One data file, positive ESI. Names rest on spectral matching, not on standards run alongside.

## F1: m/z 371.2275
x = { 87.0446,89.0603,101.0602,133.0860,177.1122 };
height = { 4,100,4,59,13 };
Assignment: The ion is C16H35O9+. Class: Organooxygen compounds. (p = 0.99). Observed at 3.6 min.
Annotated peaks: m/z 89.0603 C4H9O2+; m/z 101.0602 C5H9O2+; m/z 133.0860 C6H13O3+; m/z 177.1122 C8H17O4+

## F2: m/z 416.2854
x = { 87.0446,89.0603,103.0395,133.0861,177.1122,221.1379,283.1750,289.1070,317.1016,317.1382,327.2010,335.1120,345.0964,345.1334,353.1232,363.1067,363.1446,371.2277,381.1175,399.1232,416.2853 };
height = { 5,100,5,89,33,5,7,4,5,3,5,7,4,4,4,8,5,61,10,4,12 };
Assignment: Ion C18H42NO9+, likely [M+NH4]+ of C18H38O9; structure open. Class: Organooxygen compounds. (p = 0.96). Observed at 3.6 min.
Annotated peaks: m/z 87.0446 C4H7O2+; m/z 89.0603 C4H9O2+; m/z 103.0395 C4H7O3+; m/z 133.0861 C6H13O3+; m/z 177.1122 C8H17O4+; m/z 221.1379 C10H21O5+; m/z 283.1750 C12H27O7+; m/z 327.2010 C14H31O8+ (C4H11NO lost); m/z 371.2277 C16H35O9+ (C2H7N lost); m/z 416.2853 C18H42NO9+ (precursor)

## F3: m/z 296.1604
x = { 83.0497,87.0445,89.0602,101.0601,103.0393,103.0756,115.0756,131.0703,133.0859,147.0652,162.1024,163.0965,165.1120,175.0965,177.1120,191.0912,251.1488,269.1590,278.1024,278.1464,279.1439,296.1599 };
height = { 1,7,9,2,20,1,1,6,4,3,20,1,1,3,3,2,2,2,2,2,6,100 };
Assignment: Ion formula probably C14H22N3O4+. Another ion of the same compound would help confirm this. (p = 0.65). Observed at 3.6 min.
Annotated peaks: m/z 87.0445 C4H7O2+; m/z 101.0601 C5H9O2+; m/z 103.0393 C4H7O3+; m/z 103.0756 C5H11O2+; m/z 131.0703 C6H11O3+; m/z 147.0652 C6H11O4+; m/z 162.1024 C9H12N3+; m/z 163.0965 C7H15O4+; m/z 165.1120 C7H17O4+; m/z 175.0965 C8H15O4+; m/z 296.1599 C14H22N3O4+ (precursor)

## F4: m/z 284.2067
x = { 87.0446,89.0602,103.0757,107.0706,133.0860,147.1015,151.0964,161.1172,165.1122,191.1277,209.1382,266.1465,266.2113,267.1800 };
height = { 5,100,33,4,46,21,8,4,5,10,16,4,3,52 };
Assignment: Ion C12H30NO6+, likely [M+NH4]+ of C12H26O6; structure open. Class: Organooxygen compounds. (p = 0.97). Observed at 3.6 min.
Ranked candidates for C12H26O6 [M+NH4]+: 0.05 CC(CO)OCC(C)OCCOCCOCCO (in silico); 0.05 CC(O)COC(C)COCCOCCOCCO (in silico); 0.03 COCCOCCOCCOCCOC(C)CO; 0.87 other
Annotated peaks: m/z 87.0446 C4H7O2+; m/z 89.0602 C4H9O2+; m/z 103.0757 C5H11O2+; m/z 133.0860 C6H13O3+; m/z 147.1015 C7H15O3+; m/z 151.0964 C6H15O4+; m/z 165.1122 C7H17O4+; m/z 191.1277 C9H19O4+ (C3H11NO2 lost); m/z 209.1382 C9H21O5+ (C3H9NO lost); m/z 267.1800 C12H27O6+ (NH3 lost)

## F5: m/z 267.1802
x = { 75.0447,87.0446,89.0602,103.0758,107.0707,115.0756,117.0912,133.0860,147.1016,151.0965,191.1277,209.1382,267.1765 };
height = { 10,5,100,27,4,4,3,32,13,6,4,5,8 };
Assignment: The ion is C12H27O6+. Class: Organooxygen compounds. (p = 0.97) Possibly an in-source product of F4. Observed at 3.6 min.
Annotated peaks: m/z 75.0447 C3H7O2+; m/z 87.0446 C4H7O2+; m/z 89.0602 C4H9O2+; m/z 103.0758 C5H11O2+; m/z 133.0860 C6H13O3+; m/z 147.1016 C7H15O3+; m/z 151.0965 C6H15O4+; m/z 191.1277 C9H19O4+ (C3H8O2 lost); m/z 209.1382 C9H21O5+ (C3H6O lost)

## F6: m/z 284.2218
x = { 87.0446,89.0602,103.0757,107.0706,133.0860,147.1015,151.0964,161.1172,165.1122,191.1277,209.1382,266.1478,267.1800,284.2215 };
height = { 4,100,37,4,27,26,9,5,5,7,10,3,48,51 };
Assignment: The ion is C16H30NO3+. Another ion of the same compound would help confirm this. (p = 0.93). Observed at 3.6 min.
Annotated peaks: m/z 87.0446 C4H7O2+; m/z 103.0757 C5H11O2+; m/z 147.1015 C7H15O3+; m/z 161.1172 C8H17O3+; m/z 284.2215 C16H30NO3+ (precursor)

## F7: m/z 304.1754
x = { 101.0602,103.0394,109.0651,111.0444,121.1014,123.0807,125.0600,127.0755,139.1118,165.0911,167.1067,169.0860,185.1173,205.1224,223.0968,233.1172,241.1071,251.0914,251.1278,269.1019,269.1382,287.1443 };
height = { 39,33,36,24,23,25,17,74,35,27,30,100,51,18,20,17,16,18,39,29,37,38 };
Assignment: Ion C14H26NO6+, likely [M+NH4]+ of C14H22O6; structure open. (p = 0.98). Observed at 3.6 min.
Annotated peaks: m/z 101.0602 C5H9O2+; m/z 103.0394 C4H7O3+; m/z 109.0651 C7H9O+; m/z 111.0444 C6H7O2+; m/z 125.0600 C7H9O2+; m/z 127.0755 C7H11O2+; m/z 139.1118 C9H15O+; m/z 165.0911 C10H13O2+; m/z 167.1067 C10H15O2+; m/z 169.0860 C9H13O3+; m/z 185.1173 C10H17O3+; m/z 205.1224 C13H17O2+ (CH9NO4 lost); m/z 223.0968 C12H15O4+ (C2H11NO2 lost); m/z 233.1172 C14H17O3+ (H9NO3 lost); m/z 241.1071 C12H17O5+ (C2H9NO lost); m/z 251.1278 C14H19O4+ (2 H2O + NH3 lost); m/z 269.1382 C14H21O5+ (H2O + NH3 lost)

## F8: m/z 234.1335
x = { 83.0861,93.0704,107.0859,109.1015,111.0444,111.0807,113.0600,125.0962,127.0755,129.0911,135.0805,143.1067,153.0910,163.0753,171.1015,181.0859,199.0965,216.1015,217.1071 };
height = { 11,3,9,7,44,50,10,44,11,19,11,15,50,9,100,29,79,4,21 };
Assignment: Ion C10H20NO5+, likely [M+NH4]+ of C10H16O5; structure open. (p = 0.99). Observed at 3.6 min.
Annotated peaks: m/z 83.0861 C6H11+; m/z 107.0859 C8H11+; m/z 109.1015 C8H13+; m/z 111.0444 C6H7O2+; m/z 111.0807 C7H11O+; m/z 113.0600 C6H9O2+; m/z 125.0962 C8H13O+; m/z 127.0755 C7H11O2+; m/z 129.0911 C7H13O2+; m/z 135.0805 C9H11O+ (CH9NO4 lost); m/z 143.1067 C8H15O2+ (C2H5NO3 lost); m/z 153.0910 C9H13O2+ (CH7NO3 lost); m/z 163.0753 C10H11O2+ (H9NO3 lost); m/z 171.1015 C9H15O3+ (CH5NO2 lost); m/z 181.0859 C10H13O3+ (2 H2O + NH3 lost); m/z 199.0965 C10H15O4+ (H2O + NH3 lost); m/z 217.1071 C10H17O5+ (NH3 lost)

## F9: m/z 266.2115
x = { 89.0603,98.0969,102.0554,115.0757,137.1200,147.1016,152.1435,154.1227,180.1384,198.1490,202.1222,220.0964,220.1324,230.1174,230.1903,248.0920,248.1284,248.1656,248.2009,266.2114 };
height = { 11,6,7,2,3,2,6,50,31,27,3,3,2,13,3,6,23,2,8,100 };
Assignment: The ion is C16H28NO2+. (p = 0.99). Observed at 3.6 min.
Annotated peaks: m/z 98.0969 C6H12N+; m/z 102.0554 C4H8NO2+; m/z 152.1435 C10H18N+; m/z 154.1227 C9H16NO+; m/z 180.1384 C11H18NO+ (C5H10O lost); m/z 198.1490 C11H20NO2+ (C5H8 lost); m/z 230.1903 C16H24N+ (2 H2O lost); m/z 248.2009 C16H26NO+ (H2O lost); m/z 266.2114 C16H28NO2+ (precursor)

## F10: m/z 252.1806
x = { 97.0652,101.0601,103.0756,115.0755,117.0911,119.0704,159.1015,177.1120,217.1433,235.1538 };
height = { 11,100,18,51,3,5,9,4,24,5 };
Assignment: The ion is C11H26NO5+. (p = 0.99). Observed at 3.7 min.
Annotated peaks: m/z 97.0652 C6H9O+; m/z 101.0601 C5H9O2+; m/z 103.0756 C5H11O2+; m/z 115.0755 C6H11O2+; m/z 119.0704 C5H11O3+; m/z 159.1015 C8H15O3+ (C3H11NO2 lost); m/z 217.1433 C11H21O4+ (H2O + NH3 lost); m/z 235.1538 C11H23O5+ (NH3 lost)

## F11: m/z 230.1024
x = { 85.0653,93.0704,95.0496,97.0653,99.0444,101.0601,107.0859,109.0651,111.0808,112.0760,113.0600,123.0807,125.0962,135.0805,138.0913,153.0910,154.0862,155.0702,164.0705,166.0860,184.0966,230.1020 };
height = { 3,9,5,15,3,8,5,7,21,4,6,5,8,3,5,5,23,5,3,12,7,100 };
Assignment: The ion is C10H16NO5+. Class: Carboxylic acids and derivatives. (p = 0.99). Observed at 3.7 min.
Annotated peaks: m/z 85.0653 C5H9O+; m/z 93.0704 C7H9+; m/z 95.0496 C6H7O+; m/z 97.0653 C6H9O+; m/z 99.0444 C5H7O2+; m/z 101.0601 C5H9O2+; m/z 107.0859 C8H11+; m/z 109.0651 C7H9O+; m/z 111.0808 C7H11O+; m/z 112.0760 C6H10NO+; m/z 113.0600 C6H9O2+; m/z 125.0962 C8H13O+; m/z 135.0805 C9H11O+ (CH5NO4 lost); m/z 138.0913 C8H12NO+ (C2H4O4 lost); m/z 153.0910 C9H13O2+ (CH3NO3 lost); m/z 154.0862 C8H12NO2+ (C2H4O3 lost); m/z 155.0702 C8H11O3+ (C2H5NO2 lost); m/z 164.0705 C9H10NO2+ (CH6O3 lost); m/z 166.0860 C9H12NO2+ (CH2O2 + H2O lost); m/z 184.0966 C9H14NO3+ (CH2O2 lost); m/z 230.1020 C10H16NO5+ (precursor)

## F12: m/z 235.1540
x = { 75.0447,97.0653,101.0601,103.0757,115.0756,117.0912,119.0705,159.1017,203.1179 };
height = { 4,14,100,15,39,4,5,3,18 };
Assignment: The ion is C11H23O5+. (p = 0.98). Observed at 3.7 min.
Annotated peaks: m/z 75.0447 C3H7O2+; m/z 97.0653 C6H9O+; m/z 101.0601 C5H9O2+; m/z 103.0757 C5H11O2+; m/z 115.0756 C6H11O2+; m/z 119.0705 C5H11O3+

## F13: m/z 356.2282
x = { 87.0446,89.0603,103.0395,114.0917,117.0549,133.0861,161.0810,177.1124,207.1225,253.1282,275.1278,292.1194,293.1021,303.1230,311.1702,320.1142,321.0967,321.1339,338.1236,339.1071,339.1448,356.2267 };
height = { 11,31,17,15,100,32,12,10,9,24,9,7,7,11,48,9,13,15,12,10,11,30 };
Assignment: Ion C15H34NO8+, likely [M+NH4]+ of C15H30O8; structure open. (p = 0.93). Observed at 3.8 min.
Annotated peaks: m/z 87.0446 C4H7O2+; m/z 89.0603 C4H9O2+; m/z 103.0395 C4H7O3+; m/z 117.0549 C5H9O3+; m/z 133.0861 C6H13O3+; m/z 161.0810 C7H13O4+; m/z 177.1124 C8H17O4+; m/z 207.1225 C9H19O5+; m/z 253.1282 C10H21O7+; m/z 311.1702 C13H27O8+ (C2H7N lost); m/z 356.2267 C15H34NO8+ (precursor)

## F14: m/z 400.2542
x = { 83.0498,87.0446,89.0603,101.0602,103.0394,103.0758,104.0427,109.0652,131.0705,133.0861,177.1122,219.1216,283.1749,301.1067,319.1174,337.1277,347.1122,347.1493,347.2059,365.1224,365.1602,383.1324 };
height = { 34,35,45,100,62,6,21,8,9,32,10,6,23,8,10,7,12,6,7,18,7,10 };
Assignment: Ion C17H38NO9+, likely [M+NH4]+ of C17H34O9; structure open. (p = 0.91). Observed at 3.8 min.
Annotated peaks: m/z 83.0498 C5H7O+; m/z 87.0446 C4H7O2+; m/z 89.0603 C4H9O2+; m/z 101.0602 C5H9O2+; m/z 103.0394 C4H7O3+; m/z 103.0758 C5H11O2+; m/z 109.0652 C7H9O+; m/z 131.0705 C6H11O3+; m/z 133.0861 C6H13O3+; m/z 177.1122 C8H17O4+; m/z 283.1749 C12H27O7+

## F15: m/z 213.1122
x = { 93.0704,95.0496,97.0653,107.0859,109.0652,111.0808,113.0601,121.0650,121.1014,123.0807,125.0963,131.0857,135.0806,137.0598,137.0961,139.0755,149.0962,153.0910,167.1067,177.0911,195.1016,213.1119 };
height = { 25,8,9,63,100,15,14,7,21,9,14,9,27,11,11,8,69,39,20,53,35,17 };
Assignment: Ion C11H17O4+, likely [M+H]+ of C11H16O4; structure open. (p = 0.88). Observed at 3.8 min.
Annotated peaks: m/z 93.0704 C7H9+; m/z 95.0496 C6H7O+; m/z 97.0653 C6H9O+; m/z 107.0859 C8H11+; m/z 109.0652 C7H9O+; m/z 111.0808 C7H11O+; m/z 113.0601 C6H9O2+; m/z 121.0650 C8H9O+ (C3H8O3 lost); m/z 125.0963 C8H13O+ (C3H4O3 lost); m/z 131.0857 C10H11+ (CH6O4 lost); m/z 135.0806 C9H11O+ (C2H6O3 lost); m/z 137.0598 C8H9O2+ (C3H8O2 lost); m/z 137.0961 C9H13O+ (C2H4O3 lost); m/z 139.0755 C8H11O2+ (C3H6O2 lost); m/z 149.0962 C10H13O+ (CH2O2 + H2O lost); m/z 153.0910 C9H13O2+ (C2H4O2 lost); m/z 167.1067 C10H15O2+ (CH2O2 lost); m/z 177.0911 C11H13O2+ (2 H2O lost); m/z 195.1016 C11H15O3+ (H2O lost); m/z 213.1119 C11H17O4+ (precursor)

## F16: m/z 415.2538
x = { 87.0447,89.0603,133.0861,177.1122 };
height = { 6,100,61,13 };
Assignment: Tentative: Nonaethylene glycol (C18H38O10, [M+H]+), OCCOCCOCCOCCOCCOCCOCCOCCOCCO, or a close isomer. Observed at 3.9 min.
Annotated peaks: m/z 87.0447 C4H7O2+; m/z 89.0603 C4H9O2+; m/z 133.0861 C6H13O3+; m/z 177.1122 C8H17O4+

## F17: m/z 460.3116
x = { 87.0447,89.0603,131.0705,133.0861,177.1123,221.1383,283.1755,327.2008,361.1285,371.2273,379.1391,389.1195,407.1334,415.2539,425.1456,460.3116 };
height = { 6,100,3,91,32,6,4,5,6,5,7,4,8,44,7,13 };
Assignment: Ion C20H46NO10+, likely [M+NH4]+ of C20H42O10; structure open. Class: Organooxygen compounds. (p = 0.96). Observed at 3.9 min.
Annotated peaks: m/z 87.0447 C4H7O2+; m/z 89.0603 C4H9O2+; m/z 133.0861 C6H13O3+; m/z 177.1123 C8H17O4+; m/z 221.1383 C10H21O5+; m/z 283.1755 C12H27O7+; m/z 371.2273 C16H35O9+ (C4H11NO lost); m/z 415.2539 C18H39O10+ (C2H7N lost); m/z 460.3116 C20H46NO10+ (precursor)

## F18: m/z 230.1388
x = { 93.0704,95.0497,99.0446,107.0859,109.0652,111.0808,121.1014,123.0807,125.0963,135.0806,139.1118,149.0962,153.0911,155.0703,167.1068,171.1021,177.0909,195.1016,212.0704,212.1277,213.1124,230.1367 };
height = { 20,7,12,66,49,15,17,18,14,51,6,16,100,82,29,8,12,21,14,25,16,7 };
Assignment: The ion is C11H20NO4+. (p = 1.00). Observed at 3.9 min.
Annotated peaks: m/z 93.0704 C7H9+; m/z 95.0497 C6H7O+; m/z 99.0446 C5H7O2+; m/z 107.0859 C8H11+; m/z 109.0652 C7H9O+; m/z 111.0808 C7H11O+; m/z 125.0963 C8H13O+; m/z 135.0806 C9H11O+ (C2H9NO3 lost); m/z 139.1118 C9H15O+ (C2H5NO3 lost); m/z 149.0962 C10H13O+ (CH7NO3 lost); m/z 153.0911 C9H13O2+ (C2H7NO2 lost); m/z 155.0703 C8H11O3+ (C3H9NO lost); m/z 167.1068 C10H15O2+ (CH5NO2 lost); m/z 171.1021 C9H15O3+ (C2H5NO lost); m/z 177.0909 C11H13O2+ (2 H2O + NH3 lost); m/z 195.1016 C11H15O3+ (H2O + NH3 lost); m/z 212.1277 C11H18NO3+ (H2O lost); m/z 213.1124 C11H17O4+ (NH3 lost); m/z 230.1367 C11H20NO4+ (precursor)

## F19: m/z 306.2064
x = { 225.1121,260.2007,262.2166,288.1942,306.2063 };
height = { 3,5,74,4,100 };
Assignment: The ion is C18H28NO3+. (p = 0.98). Observed at 3.9 min.
Annotated peaks: m/z 260.2007 C17H26NO+ (CH2O2 lost); m/z 262.2166 C17H28NO+ (CO2 lost); m/z 306.2063 C18H28NO3+ (precursor)

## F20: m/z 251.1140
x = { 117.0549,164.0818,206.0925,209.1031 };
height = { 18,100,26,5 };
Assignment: Ion C11H15N4O3+, likely [M+H]+ of C11H14N4O3; structure open. (p = 0.81). Observed at 3.9 min.
Annotated peaks: m/z 117.0549 C5H9O3+; m/z 164.0818 C8H10N3O+ (C3H5NO2 lost); m/z 206.0925 C10H12N3O2+ (CH3NO lost); m/z 209.1031 C9H13N4O2+ (C2H2O lost)

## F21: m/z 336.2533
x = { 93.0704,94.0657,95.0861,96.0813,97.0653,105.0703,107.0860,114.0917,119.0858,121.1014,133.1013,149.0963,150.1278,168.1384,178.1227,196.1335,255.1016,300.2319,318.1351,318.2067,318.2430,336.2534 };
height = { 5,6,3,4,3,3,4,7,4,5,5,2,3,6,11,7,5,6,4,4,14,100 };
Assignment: The ion is C20H34NO3+. (p = 1.00). Observed at 3.9 min.
Annotated peaks: m/z 93.0704 C7H9+; m/z 94.0657 C6H8N+; m/z 95.0861 C7H11+; m/z 96.0813 C6H10N+; m/z 97.0653 C6H9O+; m/z 105.0703 C8H9+; m/z 107.0860 C8H11+; m/z 114.0917 C6H12NO+; m/z 119.0858 C9H11+; m/z 133.1013 C10H13+; m/z 149.0963 C10H13O+; m/z 150.1278 C10H16N+; m/z 168.1384 C10H18NO+; m/z 178.1227 C11H16NO+; m/z 196.1335 C11H18NO2+; m/z 300.2319 C20H30NO+ (2 H2O lost); m/z 318.2430 C20H32NO2+ (H2O lost); m/z 336.2534 C20H34NO3+ (precursor)

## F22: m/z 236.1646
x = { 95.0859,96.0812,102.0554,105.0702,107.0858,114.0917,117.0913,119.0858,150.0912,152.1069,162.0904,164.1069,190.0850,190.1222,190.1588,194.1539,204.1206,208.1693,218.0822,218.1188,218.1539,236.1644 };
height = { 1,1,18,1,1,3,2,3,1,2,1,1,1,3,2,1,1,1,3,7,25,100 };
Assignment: Ion C14H22NO2+, likely [M+H]+ of C14H21NO2; structure open. (p = 0.85). Observed at 3.9 min.
Annotated peaks: m/z 96.0812 C6H10N+; m/z 102.0554 C4H8NO2+; m/z 105.0702 C8H9+; m/z 114.0917 C6H12NO+; m/z 117.0913 C6H13O2+; m/z 119.0858 C9H11+; m/z 152.1069 C9H14NO+ (C5H8O lost); m/z 164.1069 C10H14NO+ (C4H8O lost); m/z 190.1222 C12H16NO+ (C2H6O lost); m/z 190.1588 C13H20N+ (CH2O2 lost); m/z 194.1539 C12H20NO+ (C2H2O lost); m/z 208.1693 C13H22NO+ (CO lost); m/z 218.1539 C14H20NO+ (H2O lost); m/z 236.1644 C14H22NO2+ (precursor)

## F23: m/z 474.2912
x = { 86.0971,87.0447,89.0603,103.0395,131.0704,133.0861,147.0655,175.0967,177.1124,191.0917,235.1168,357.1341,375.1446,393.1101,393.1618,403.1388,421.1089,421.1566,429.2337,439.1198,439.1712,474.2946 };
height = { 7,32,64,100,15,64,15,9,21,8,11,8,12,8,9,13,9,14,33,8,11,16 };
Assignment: Ion C20H44NO11+, likely [M+NH4]+ of C20H40O11; structure open. (p = 0.91). Observed at 4.0 min.
Ranked candidates for C20H40O11 [M+NH4]+: 0.11 CCOC(=O)COCCOCCOCCOCCOCCOCCOCCOCCO (in silico); 0.04 COC(=O)CCOCCOCCOCCOCCOCCOCCOCCOCCO; 0.85 other
Annotated peaks: m/z 87.0447 C4H7O2+; m/z 89.0603 C4H9O2+; m/z 103.0395 C4H7O3+; m/z 131.0704 C6H11O3+; m/z 133.0861 C6H13O3+; m/z 147.0655 C6H11O4+; m/z 175.0967 C8H15O4+; m/z 177.1124 C8H17O4+; m/z 191.0917 C8H15O5+; m/z 429.2337 C18H37O11+ (C2H7N lost); m/z 474.2946 C20H44NO11+ (precursor)

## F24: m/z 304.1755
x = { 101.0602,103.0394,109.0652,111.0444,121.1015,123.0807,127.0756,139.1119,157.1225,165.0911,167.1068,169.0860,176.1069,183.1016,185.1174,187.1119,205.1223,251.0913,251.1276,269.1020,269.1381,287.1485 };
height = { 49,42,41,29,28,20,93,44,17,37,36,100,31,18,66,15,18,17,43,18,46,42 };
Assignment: The ion is C14H26NO6+. (p = 1.00). Observed at 4.0 min.
Annotated peaks: m/z 101.0602 C5H9O2+; m/z 103.0394 C4H7O3+; m/z 109.0652 C7H9O+; m/z 111.0444 C6H7O2+; m/z 127.0756 C7H11O2+; m/z 139.1119 C9H15O+; m/z 157.1225 C9H17O2+; m/z 165.0911 C10H13O2+; m/z 167.1068 C10H15O2+; m/z 169.0860 C9H13O3+; m/z 176.1069 C11H14NO+; m/z 183.1016 C10H15O3+; m/z 185.1174 C10H17O3+; m/z 187.1119 C13H15O+; m/z 205.1223 C13H17O2+ (CH9NO4 lost); m/z 251.1276 C14H19O4+ (2 H2O + NH3 lost); m/z 269.1381 C14H21O5+ (H2O + NH3 lost); m/z 287.1485 C14H23O6+ (NH3 lost)

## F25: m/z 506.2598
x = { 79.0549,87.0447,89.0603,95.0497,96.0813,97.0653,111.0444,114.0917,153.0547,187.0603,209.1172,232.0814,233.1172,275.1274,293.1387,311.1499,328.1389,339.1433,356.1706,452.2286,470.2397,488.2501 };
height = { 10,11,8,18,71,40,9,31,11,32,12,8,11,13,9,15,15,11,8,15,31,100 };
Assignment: The ion is C23H40NO11+. (p = 0.97). Observed at 4.0 min.
Annotated peaks: m/z 79.0549 C6H7+; m/z 87.0447 C4H7O2+; m/z 89.0603 C4H9O2+; m/z 95.0497 C6H7O+; m/z 96.0813 C6H10N+; m/z 97.0653 C6H9O+; m/z 111.0444 C6H7O2+; m/z 114.0917 C6H12NO+; m/z 153.0547 C8H9O3+; m/z 187.0603 C8H11O5+; m/z 209.1172 C12H17O3+; m/z 232.0814 C9H14NO6+; m/z 233.1172 C14H17O3+; m/z 275.1274 C16H19O4+; m/z 311.1499 C16H23O6+; m/z 328.1389 C15H22NO7+; m/z 356.1706 C17H26NO7+; m/z 452.2286 C23H34NO8+ (3 H2O lost); m/z 470.2397 C23H36NO9+ (2 H2O lost); m/z 488.2501 C23H38NO10+ (H2O lost)

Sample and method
Organism listed for the study: Bacillariophyta
MS platform: Q Exactive
Preparation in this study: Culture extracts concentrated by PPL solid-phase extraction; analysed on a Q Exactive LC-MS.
Extract: PPL solid-phase extraction
Dataset: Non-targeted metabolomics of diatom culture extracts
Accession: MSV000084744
